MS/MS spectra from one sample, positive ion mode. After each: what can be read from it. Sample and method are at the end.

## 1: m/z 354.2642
117.070: 100.0 = C9H9+
91.054: 74.5 = C7H7+
161.096: 67.8 = C11H13O+
119.085: 41.7 = C9H11+
133.101: 39.9 = C10H13+
105.070: 36.4 = C8H9+
79.054: 34.3 = C6H7+
143.085: 29.9 = C11H11+
93.070: 29.8 = C7H9+
81.070: 25.1 = C6H9+
85.065: 24.3 = C5H9O+
131.086: 22.8 = C10H11+
107.086: 17.5 = C8H11+
145.101: 17.2 = C11H13+
95.085: 16.5 = C7H11+
121.101: 14.6
157.101: 14.5 = C12H13+
139.111: 13.1 = C9H15O+
135.080: 12.1 = C9H11O+
129.070: 11.7 = C10H9+
121.065: 11.0 = C8H9O+
95.049: 10.9 = C6H7O+
135.117: 10.3 = C10H15+
97.065: 10.2 = C6H9O+
109.101: 9.6 = C8H13+
310.310: 9.4
171.117: 9.3 = C13H15+
175.111: 9.1 = C12H15O+
179.106: 8.8 = C11H15O2+
149.096: 8.8 = C10H13O+
83.049: 8.1 = C5H7O+
147.118: 7.5 = C11H15+
199.111: 7.5
125.096: 7.5 = C8H13O+
169.101: 7.1 = C13H13+
147.080: 7.0 = C10H11O+
What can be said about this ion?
Composition C20H36NO4+; not identified further. Confidence 1.00. tR 4.7 min.

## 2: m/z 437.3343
437.335: 100.0 = precursor
137.068: 87.9 = C5H10N2NaO+
419.324: 11.6 = C23H44N2NaO3+ (loss of H2O)
420.308: 9.1 = C23H43NNaO4+ (loss of NH3)
179.079: 1.8
Annotation?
C23H46N2NaO4+; most likely C23H46N2O4 as [M+Na]+. No structure assigned. Confidence 0.99. tR 4.7 min.
Ranked candidates for C23H46N2O4 [M+Na]+: 0.30 3-hydroxyoctadecanoyl ornithine, CCCCCCCCCCCCCCCC(O)CC(=O)NC(CCCN)C(=O)O; 0.70 other

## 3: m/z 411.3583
411.358: 100.0 = precursor
352.284: 53.3 = C21H38NO3+ (loss of C3H9N)
237.222: 13.5 = C16H29O+
83.086: 9.1 = C6H11+
116.071: 7.3 = C5H10NO2+
121.101: 6.5
156.032: 4.3
312.986: 4.2
81.070: 3.7 = C6H9+
135.117: 3.6 = C10H15+
101.042: 3.3
97.102: 3.0 = C7H13+
163.909: 3.0
121.085: 2.9
What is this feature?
Tentative composition C24H47N2O3+. Confidence 0.82. tR 4.8 min.

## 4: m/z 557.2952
313.273: 100.0 = C19H37O3+
95.086: 30.3 = C7H11+
239.237: 20.6 = C16H31O+
109.101: 19.0 = C8H13+
85.101: 18.6 = C6H13+
81.070: 14.4 = C6H9+
83.086: 13.9 = C6H11+
123.117: 8.8 = C9H15+
97.101: 6.5 = C7H13+
257.247: 5.8 = C16H33O2+
293.906: 5.7
468.543: 5.4
102.941: 5.2
544.531: 5.1
284.138: 4.9
381.147: 4.8
197.073: 4.6
What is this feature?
C25H49O11S+; most likely C25H48O11S as [M+H]+. No structure assigned. Class: Glycerolipids. Confidence 0.95. tR 4.8 min.

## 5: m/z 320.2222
218.154: 100.0 = C14H20NO+
178.122: 40.5 = C11H16NO+
320.222: 40.1 = precursor
85.065: 19.5 = C5H9O+
236.165: 11.5 = C14H22NO2+ (loss of C5H8O)
136.076: 10.4 = C8H10NO+
302.211: 9.5 = C19H28NO2+ (loss of H2O)
94.065: 8.2 = C6H8N+
284.200: 3.1
120.081: 2.6
122.060: 2.4
Annotation?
C19H30NO3+; most likely C19H29NO3 as [M+H]+. No structure assigned. Confidence 0.94. tR 4.8 min.

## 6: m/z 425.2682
109.101: 100.0 = C8H13+
105.070: 12.2 = C8H9+
159.080: 12.2 = C11H11O+
119.085: 9.9 = C9H11+
135.080: 9.5 = C9H11O+
95.049: 8.4 = C6H7O+
81.070: 5.9 = C6H9+
227.143: 5.7 = C16H19O+
145.101: 5.2 = C11H13+
255.138: 5.2 = C17H19O2+
179.107: 4.6 = C11H15O2+
143.085: 4.5 = C11H11+
147.080: 3.6
157.101: 3.5
137.096: 3.4
199.111: 3.4
173.096: 3.1
127.112: 3.0
209.132: 3.0
107.085: 2.9
121.065: 2.7
79.054: 2.7
237.127: 2.7
93.070: 2.6
161.096: 2.5
91.054: 2.5
133.065: 2.4
113.060: 2.4
407.259: 2.2
181.101: 2.0
What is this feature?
Composition C27H37O4+; not identified further. Class: Prenol lipids. Confidence 1.00. tR 4.8 min.

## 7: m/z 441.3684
115.087: 100.0 = C5H11N2O+
423.358: 10.9 = C25H47N2O3+ (loss of H2O)
116.071: 10.4 = C5H10NO2+
405.347: 9.0 = C25H45N2O2+ (loss of 2 H2O)
441.368: 7.4 = precursor
133.097: 3.4
141.066: 2.8
387.337: 2.8
97.076: 2.6
424.342: 2.2
Identity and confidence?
C25H49N2O4+; most likely C25H48N2O4 as [M+H]+. No structure assigned. Confidence 0.94. tR 4.8 min.

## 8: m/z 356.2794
307.227: 100.0 = C19H31O3+ (loss of CH7NO)
289.216: 44.6 = C19H29O2+ (loss of CH9NO2)
165.127: 28.0 = C11H17O+
261.221: 12.5 = C18H29O+ (loss of C2H9NO3)
99.080: 10.6 = C6H11O+
181.159: 9.8 = C12H21O+
95.085: 5.8 = C7H11+
109.065: 5.6 = C7H9O+
279.232: 5.4 = C18H31O2+ (loss of C2H7NO2)
81.070: 5.4 = C6H9+
251.164: 5.0
177.127: 3.9
119.086: 3.1
139.112: 3.0
191.143: 3.0
121.101: 2.8
161.133: 2.8
107.085: 2.7
109.101: 2.6
271.206: 2.6
105.070: 2.5
173.132: 2.5
93.070: 2.4
163.112: 2.3
147.117: 2.1
Best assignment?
C20H38NO4+; most likely C20H34O4 as [M+NH4]+. No structure assigned. Confidence 0.98. tR 4.9 min.

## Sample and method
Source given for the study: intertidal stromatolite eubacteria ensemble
Instrument: Q Exactive
Preparation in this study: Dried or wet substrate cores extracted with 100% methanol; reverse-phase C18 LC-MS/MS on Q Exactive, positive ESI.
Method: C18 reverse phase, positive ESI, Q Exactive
Setting: Middle of pool
Extract: methanol (100%)
Core depth: middle
Material: stromatolite substrate core
Time: day 2
Study: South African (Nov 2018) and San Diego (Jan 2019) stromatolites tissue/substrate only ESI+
